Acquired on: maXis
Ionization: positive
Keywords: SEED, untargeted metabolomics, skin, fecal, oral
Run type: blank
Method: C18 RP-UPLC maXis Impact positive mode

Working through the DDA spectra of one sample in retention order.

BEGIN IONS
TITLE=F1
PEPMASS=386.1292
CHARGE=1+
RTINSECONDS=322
105.0346 9 C7H5O+
106.0648 10 C7H8N+
156.0131 17 C6H6NO2S+
197.0157 10
215.0204 12
229.1087 100 C12H13N4O+ (C6H7NO2S lost)
230.1139 56
231.1236 37 C12H15N4O+ (C6H5NO2S lost)
285.0623 13
386.1300 64 C18H20N5O3S+ precursor
END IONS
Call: C18H20N5O3S+; most likely C18H19N5O3S as [M+H]+. No structure assigned. (p = 0.96).
Chance of each structure for C18H19N5O3S [M+H]+: Nc1ccc(S(=O)(=O)Nc2nc3ccccc3nc2N2CCOCC2)cc1: 0.11; other: 0.89

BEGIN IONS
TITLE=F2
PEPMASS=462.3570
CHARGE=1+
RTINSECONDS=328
102.0929 9 C5H12NO+
210.1140 10 C11H16NO3+
219.1743 34 C15H23O+
220.1772 8
266.1750 33 C15H24NO3+ (C13H24O lost)
306.2057 5 C18H28NO3+ (C10H20O lost)
322.2388 9 C19H32NO3+ (C9H16O lost)
362.2686 88 C22H36NO3+ (C6H12O lost)
363.2735 17
462.3566 100 C28H48NO4+ precursor
END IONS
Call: C28H48NO4+; most likely C28H47NO4 as [M+H]+. No structure assigned. (p = 0.95).
Chance of each structure for C28H47NO4 [M+H]+: CC(C)(C)c1cc(CCC(=O)OCCN2C(C)(C)CC(O)CC2(C)C)cc(C(C)(C)C)c1O (in silico): 0.21; CC(C)(C)c1cc(CCC(=O)OC2CC(C)(C)N(CCO)C(C)(C)C2)cc(C(C)(C)C)c1O: 0.04; CCCCc1cc(CCC(=O)OCCN2C(C)(C)CC(O)CC2(C)C)cc(CCCC)c1O: 0.04; other: 0.71

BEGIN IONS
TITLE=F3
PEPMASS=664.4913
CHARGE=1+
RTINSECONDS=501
109.1014 6 C8H13+
111.1187 5 C8H15+
137.1325 5 C10H17+
299.2625 12
337.1064 16
338.1107 5
352.1399 5
523.4738 100 C33H63O4+ (C2H8NO4P lost)
524.4745 40
525.4832 6
END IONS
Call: Fragments are those of a phosphatidylethanolamine. Mass fits PE 30:0, C35H70NO8P, as [M+H]+. Only the total of carbons and double bonds is known.

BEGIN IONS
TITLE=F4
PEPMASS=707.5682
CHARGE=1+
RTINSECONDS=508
322.3083 4
337.1045 10
340.3211 11 C21H42NO2+
365.0934 4
365.1368 58
366.1430 17
548.5507 5
566.5521 100 C36H72NO3+ (C2H8NO4P lost)
567.5558 42
568.5580 6
END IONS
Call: C38H80N2O7P+; most likely C38H79N2O7P as [M+H]+. No structure assigned. (p = 0.92)

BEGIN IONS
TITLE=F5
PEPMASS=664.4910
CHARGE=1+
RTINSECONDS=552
95.0889 5
136.0590 5 C4H10NO4+
211.2043 6 C14H27O+
225.2226 8 C15H29O+
268.2656 8 C17H34NO+
299.2555 6 C18H35O3+
337.1075 18
523.4738 100 C33H63O4+ (C2H8NO4P lost)
524.4740 36
525.4785 9
END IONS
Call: Fragments are those of a phosphatidylethanolamine. Mass fits PE 30:0, C35H70NO8P, as [M+H]+.

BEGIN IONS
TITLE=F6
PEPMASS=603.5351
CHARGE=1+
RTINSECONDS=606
83.0862 9 C6H11+
95.0867 13 C7H11+
97.1016 10 C7H13+
109.1023 12 C8H13+
121.1018 19 C9H13+
135.1168 17 C10H15+
149.1338 10 C11H17+
247.2465 9
265.2537 27 C18H33O+
603.5366 100
END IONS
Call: C39H71O4+; most likely C39H72O5 as [M+H-H2O]+. No structure assigned. Class: Glycerolipids. (p = 0.92)
